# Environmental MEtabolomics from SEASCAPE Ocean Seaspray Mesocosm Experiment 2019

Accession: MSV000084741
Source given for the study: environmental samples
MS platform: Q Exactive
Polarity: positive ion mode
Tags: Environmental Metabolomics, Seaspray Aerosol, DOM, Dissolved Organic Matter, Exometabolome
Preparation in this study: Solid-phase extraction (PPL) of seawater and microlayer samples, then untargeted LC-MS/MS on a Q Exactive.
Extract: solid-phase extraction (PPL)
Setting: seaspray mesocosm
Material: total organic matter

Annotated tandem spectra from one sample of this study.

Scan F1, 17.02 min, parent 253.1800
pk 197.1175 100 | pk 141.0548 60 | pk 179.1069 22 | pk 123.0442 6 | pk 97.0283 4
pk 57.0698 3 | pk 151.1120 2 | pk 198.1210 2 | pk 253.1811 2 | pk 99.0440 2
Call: Likely formula C15H24O3 ([M+H]+, ion C15H25O3+).
Peaks: 97.0283 C5H5O2+; 123.0442 C7H7O2+; 141.0548 C7H9O3+; 179.1069 C11H15O2+ loss of C4H10O; 197.1175 C11H17O3+ loss of C4H8; 253.1811 C15H25O3+ (precursor)
Ranked candidates for C15H24O3 [M+H]+: 5,7-ditert-butyl-8-oxabicyclo[3.2.1]octane-3,6-dione, CC(C)(C)C1C(=O)C2(C(C)(C)C)CC(=O)CC1O2 (0.09); CC(C)(C)CC(=O)C=CC=CC(=O)OC(C)(C)C (in silico) (0.04); other (0.87)

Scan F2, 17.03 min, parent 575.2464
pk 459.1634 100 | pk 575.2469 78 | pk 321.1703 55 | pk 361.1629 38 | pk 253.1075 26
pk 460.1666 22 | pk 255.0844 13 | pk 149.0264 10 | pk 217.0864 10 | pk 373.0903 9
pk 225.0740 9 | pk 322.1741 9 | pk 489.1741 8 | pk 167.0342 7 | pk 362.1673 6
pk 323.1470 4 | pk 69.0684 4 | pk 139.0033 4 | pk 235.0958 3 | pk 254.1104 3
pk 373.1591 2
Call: Likely formula C28H40O11 ([M+Na]+, ion C28H40NaO11+).
Peaks: 167.0342 C8H7O4+; 217.0864 C13H13O3+; 225.0740 C9H14NaO5+; 253.1075 C13H17O5+; 255.0844 C10H16NaO6+; 321.1703 C18H25O5+; 323.1470 C15H24NaO6+; 361.1629 C18H26NaO6+; 373.0903 C17H18NaO8+; 459.1634 C22H28NaO9+; 575.2469 C28H40NaO11+ (precursor)

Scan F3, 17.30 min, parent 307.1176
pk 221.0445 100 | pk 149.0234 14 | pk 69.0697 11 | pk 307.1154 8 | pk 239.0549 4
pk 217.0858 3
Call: Composition C16H19O6+; not identified further.
Peaks: 69.0697 C5H9+; 149.0234 C8H5O3+; 221.0445 C11H9O5+ loss of C5H10O; 307.1154 C16H19O6+ (precursor)

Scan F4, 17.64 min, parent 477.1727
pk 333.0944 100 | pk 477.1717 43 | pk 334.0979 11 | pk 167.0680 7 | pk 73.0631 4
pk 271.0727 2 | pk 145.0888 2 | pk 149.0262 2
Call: Composition C22H30NaO10+; not identified further.
Peaks: 167.0680 C7H12NaO3+; 333.0944 C15H18NaO7+; 477.1717 C22H30NaO10+ (precursor)

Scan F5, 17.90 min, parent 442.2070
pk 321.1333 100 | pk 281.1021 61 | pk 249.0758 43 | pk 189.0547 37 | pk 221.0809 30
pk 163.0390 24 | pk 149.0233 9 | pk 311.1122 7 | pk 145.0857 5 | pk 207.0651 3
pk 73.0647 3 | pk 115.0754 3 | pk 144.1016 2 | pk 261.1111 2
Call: Likely formula C21H28O9 ([M+NH4]+, ion C21H32NO9+).
Peaks: 145.0857 C7H13O3+; 149.0233 C8H5O3+; 163.0390 C9H7O3+; 189.0547 C11H9O3+; 221.0809 C12H13O4+; 249.0758 C13H13O5+; 281.1021 C14H17O6+; 311.1122 C15H19O7+; 321.1333 C17H21O6+
